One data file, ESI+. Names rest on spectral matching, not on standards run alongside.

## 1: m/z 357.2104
57.033 (0.08) [C3H5O+];
87.043 (0.05) [C4H7O2+];
89.059 (1.00) [C4H9O2+];
90.062 (0.04);
101.059 (0.66) [C5H9O2+];
107.069 (0.10) [C4H11O3+];
133.085 (0.68) [C6H13O3+];
145.085 (0.43) [C7H13O3+];
151.096 (0.14) [C6H15O4+];
163.095 (0.08) [C7H15O4+ loss of C8H18O5];
177.111 (0.06);
195.122 (0.08) [C8H19O5+ loss of C7H14O4];
207.121 (0.07) [C9H19O5+ loss of C6H14O4]
ID: C15H33O9+; most likely C15H32O9 as [M+H]+. No structure assigned. Class: Glycerolipids. (p = 1.00). RT = 2.7 min.
Candidates for C15H32O9 [M+H]+, with the chance of each: 0.10 1,3-bis[2-[2-(2-hydroxyethoxy)ethoxy]ethoxy]propan-2-ol, OCCOCCOCCOCC(O)COCCOCCOCCO; 0.07 OCCOCCOCCOCCOCC(O)COCCOCCO (in silico); 0.83 not listed

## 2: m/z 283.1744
89.059 (1.00) [C4H9O2+ loss of C8H18O5];
107.070 (0.07);
133.085 (0.76) [C6H13O3+ loss of C6H14O4];
177.111 (0.13);
283.174 (0.07) [C12H27O7+ precursor]
ID: C12H26O7, seen as [M+H]+. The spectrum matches Hexaethylene glycol, OCCOCCOCCOCCOCCOCCO (MSI level 2). Compound class: Organic oxygen compounds > Organooxygen compounds. RT = 2.6 min

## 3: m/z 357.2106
57.033 (0.09) [C3H5O+];
87.043 (0.06) [C4H7O2+];
89.059 (1.00) [C4H9O2+];
90.062 (0.04);
101.059 (0.77) [C5H9O2+];
107.069 (0.10) [C4H11O3+];
133.085 (0.67) [C6H13O3+];
134.089 (0.04);
145.085 (0.45) [C7H13O3+];
151.096 (0.13) [C6H15O4+];
163.096 (0.12) [C7H15O4+ loss of C8H18O5];
177.111 (0.07);
195.122 (0.12) [C8H19O5+ loss of C7H14O4];
207.122 (0.08) [C9H19O5+ loss of C6H14O4];
357.214 (0.06)
ID: C15H33O9+; most likely C15H32O9 as [M+H]+. No structure assigned. Class: Glycerolipids. (p = 1.00). RT = 2.7 min.
Candidates for C15H32O9 [M+H]+, with the chance of each: 0.10 1,3-bis[2-[2-(2-hydroxyethoxy)ethoxy]ethoxy]propan-2-ol, OCCOCCOCCOCC(O)COCCOCCOCCO; 0.07 OCCOCCOCCOCCOCC(O)COCCOCCO (in silico); 0.83 not listed

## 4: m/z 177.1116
89.059 (0.66) [C4H9O2+ loss of C4H8O2];
107.069 (0.05) [C4H11O3+ loss of C4H6O];
133.085 (0.20) [C6H13O3+ loss of C2H4O];
177.112 (1.00)
ID: Composition C8H17O4+; not identified further. (p = 1.00). RT = 2.6 min

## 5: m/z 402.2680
57.033 (0.05) [C3H5O+];
89.059 (0.83) [C4H9O2+];
101.059 (0.52) [C5H9O2+];
107.069 (0.10) [C4H11O3+];
133.085 (1.00) [C6H13O3+];
134.088 (0.06);
145.085 (0.62) [C7H13O3+];
146.088 (0.05);
151.096 (0.26) [C6H15O4+];
163.096 (0.16) [C7H15O4+];
177.111 (0.16);
189.111 (0.07) [C9H17O4+];
195.122 (0.27) [C8H19O5+];
207.121 (0.18) [C9H19O5+ loss of C8H21NO4];
239.148 (0.11) [C10H23O6+ loss of C7H17NO3];
251.148 (0.11);
269.158 (0.06) [C11H25O7+ loss of C6H15NO2];
313.184 (0.05) [C13H29O8+ loss of C4H11NO];
357.210 (0.49) [C15H33O9+ loss of C2H7N];
358.213 (0.09)
ID: C17H40NO9+; most likely C17H36O9 as [M+NH4]+. No structure assigned. (p = 0.90). RT = 2.7 min

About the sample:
Source given for the study: environmental samples
Mass spectrometer: LTQ Orbitrap Elite
Study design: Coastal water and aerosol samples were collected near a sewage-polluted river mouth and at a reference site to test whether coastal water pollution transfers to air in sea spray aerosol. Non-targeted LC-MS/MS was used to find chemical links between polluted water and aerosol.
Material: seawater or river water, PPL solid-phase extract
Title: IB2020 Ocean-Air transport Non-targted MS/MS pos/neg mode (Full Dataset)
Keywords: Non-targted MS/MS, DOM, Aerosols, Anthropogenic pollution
